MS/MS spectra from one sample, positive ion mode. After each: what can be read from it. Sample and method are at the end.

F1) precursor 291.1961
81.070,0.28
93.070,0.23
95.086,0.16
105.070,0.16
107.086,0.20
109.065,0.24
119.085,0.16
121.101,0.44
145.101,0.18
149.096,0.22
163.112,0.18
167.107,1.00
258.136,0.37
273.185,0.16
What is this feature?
Main product ions: 167.107 C10H15O2+, 81.070 C6H9+. Ion formula C18H27O3+; adduct and structure open. (p = 1.00). Retention 3.5 min.

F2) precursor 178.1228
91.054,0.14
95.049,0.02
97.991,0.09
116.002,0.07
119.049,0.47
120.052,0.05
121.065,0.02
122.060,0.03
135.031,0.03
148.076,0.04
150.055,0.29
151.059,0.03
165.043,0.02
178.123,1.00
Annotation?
Fragment formulas: 119.049 C8H7O+, 91.054 C7H7+. Ion formula C11H16NO+; adduct and structure open. (p = 0.96). Retention 3.7 min.

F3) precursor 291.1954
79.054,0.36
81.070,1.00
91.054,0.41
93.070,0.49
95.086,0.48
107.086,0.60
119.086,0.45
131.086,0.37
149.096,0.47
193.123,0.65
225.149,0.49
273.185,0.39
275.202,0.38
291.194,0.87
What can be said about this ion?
Fragments: 107.086 C8H11+, 93.070 C7H9+, 81.070 C6H9+. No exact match. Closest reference: 8-[3-oxo-2-[(E)-pent-2-enyl]cyclopenten-1-yl]octanoic acid, CCC=CCC1=C(CCCCCCCC(=O)O)CCC1=O ([M+H]+ 293.2111), shifted by -2.0157 (-H2). 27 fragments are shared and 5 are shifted. Likely C18H26O3, observed as [M+H]+. Treat the relationship as a lead only. Retention 3.8 min.

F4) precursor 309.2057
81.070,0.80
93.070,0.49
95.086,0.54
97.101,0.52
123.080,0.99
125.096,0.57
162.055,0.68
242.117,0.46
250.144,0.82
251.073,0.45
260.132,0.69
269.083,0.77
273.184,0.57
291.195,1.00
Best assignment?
Assigned ions: 291.195 C18H27O3+, 123.080 C8H11O+, 81.070 C6H9+. Ion formula C18H29O4+; adduct and structure open. (p = 0.93). Retention 3.8 min.

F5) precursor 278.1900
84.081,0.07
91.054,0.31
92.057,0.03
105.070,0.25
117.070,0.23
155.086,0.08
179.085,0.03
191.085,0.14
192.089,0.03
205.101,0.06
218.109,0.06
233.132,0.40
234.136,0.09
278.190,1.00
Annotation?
Assigned ions: 233.132 C18H17+, 105.070 C8H9+, 91.054 C7H7+. Ion formula C20H24N+; adduct and structure open. Likely class: Dibenzocycloheptenes. (p = 1.00). Retention 3.8 min.

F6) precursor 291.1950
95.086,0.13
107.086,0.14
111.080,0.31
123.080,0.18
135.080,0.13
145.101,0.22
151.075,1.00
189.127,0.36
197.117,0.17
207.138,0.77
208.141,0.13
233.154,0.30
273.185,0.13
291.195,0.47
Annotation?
Assigned ions: 207.138 C13H19O2+, 151.075 C9H11O2+. Ion formula C18H27O3+; adduct and structure open. (p = 0.99). Retention 4.0 min.

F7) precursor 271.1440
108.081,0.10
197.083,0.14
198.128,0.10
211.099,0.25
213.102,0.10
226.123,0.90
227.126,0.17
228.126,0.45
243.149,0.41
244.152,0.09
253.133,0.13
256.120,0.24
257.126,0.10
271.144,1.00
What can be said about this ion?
Fragment formulas: 253.133 C16H17N2O+, 243.149 C15H19N2O+, 226.123 C15H16NO+. Likely formula C16H18N2O2 ([M+H]+, ion C16H19N2O2+). (p = 0.93). Retention 4.0 min.

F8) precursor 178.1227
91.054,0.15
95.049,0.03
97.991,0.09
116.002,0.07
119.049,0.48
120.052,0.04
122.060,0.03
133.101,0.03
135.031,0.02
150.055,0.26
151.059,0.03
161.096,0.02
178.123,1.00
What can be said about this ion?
Ion formula C11H16NO+; adduct and structure open. (p = 0.96). Retention 4.0 min.

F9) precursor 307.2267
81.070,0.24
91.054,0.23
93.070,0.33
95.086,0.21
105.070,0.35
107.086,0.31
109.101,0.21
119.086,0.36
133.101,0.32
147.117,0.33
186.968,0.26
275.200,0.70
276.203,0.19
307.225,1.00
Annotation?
Peaks explained: 275.200 C18H27O2+, 119.086 C9H11+, 105.070 C8H9+. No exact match. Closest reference: FA 18:2;O3 ([M+H-2H2O]+ 293.2111), shifted by +14.0157 (+CH2). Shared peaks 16, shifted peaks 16. That gives C19H31O3+. Treat the relationship as a lead only. Retention 4.1 min.

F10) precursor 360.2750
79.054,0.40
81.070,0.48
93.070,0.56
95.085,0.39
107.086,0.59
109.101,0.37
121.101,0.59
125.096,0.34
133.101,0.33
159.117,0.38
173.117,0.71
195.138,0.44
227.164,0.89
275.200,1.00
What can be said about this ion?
Fragment formulas: 275.200 C18H27O2+, 227.164 C13H23O3+, 173.117 C9H17O3+, 107.086 C8H11+, 93.070 C7H9+, 81.070 C6H9+. Likely formula C19H34O5 ([M+NH4]+, ion C19H38NO5+). (p = 0.92). Retention 4.1 min.

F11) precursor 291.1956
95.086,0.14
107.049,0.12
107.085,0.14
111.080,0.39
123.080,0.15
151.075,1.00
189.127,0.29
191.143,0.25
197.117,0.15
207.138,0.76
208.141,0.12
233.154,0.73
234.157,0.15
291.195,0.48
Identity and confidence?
Fragment formulas: 233.154 C15H21O2+, 207.138 C13H19O2+, 191.143 C13H19O+, 189.127 C13H17O+, 151.075 C9H11O2+, 111.080 C7H11O+. Ion formula C18H27O3+; adduct and structure open. (p = 0.99). Retention 4.1 min.

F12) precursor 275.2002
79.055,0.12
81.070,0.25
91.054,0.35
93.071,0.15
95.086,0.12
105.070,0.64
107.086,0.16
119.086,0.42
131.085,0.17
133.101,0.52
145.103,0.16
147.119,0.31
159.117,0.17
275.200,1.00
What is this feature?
Assigned ions: 133.101 C10H13+, 119.086 C9H11+, 105.070 C8H9+, 91.054 C7H7+. Ion formula C18H27O2+; adduct and structure open. Likely class: Fatty Acyls. (p = 1.00). Retention 4.1 min.

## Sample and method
Source: Zea mays with Bacillus subtilis
MS platform: Q-Exactive
Study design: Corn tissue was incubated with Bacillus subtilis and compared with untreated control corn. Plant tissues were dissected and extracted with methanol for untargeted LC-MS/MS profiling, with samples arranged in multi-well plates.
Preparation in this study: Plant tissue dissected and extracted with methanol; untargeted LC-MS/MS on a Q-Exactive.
Material: corn plant tissue
Treatment: Bacillus subtilis inoculation
Extract: methanol
Title: Corn-Bacillus Interaction V
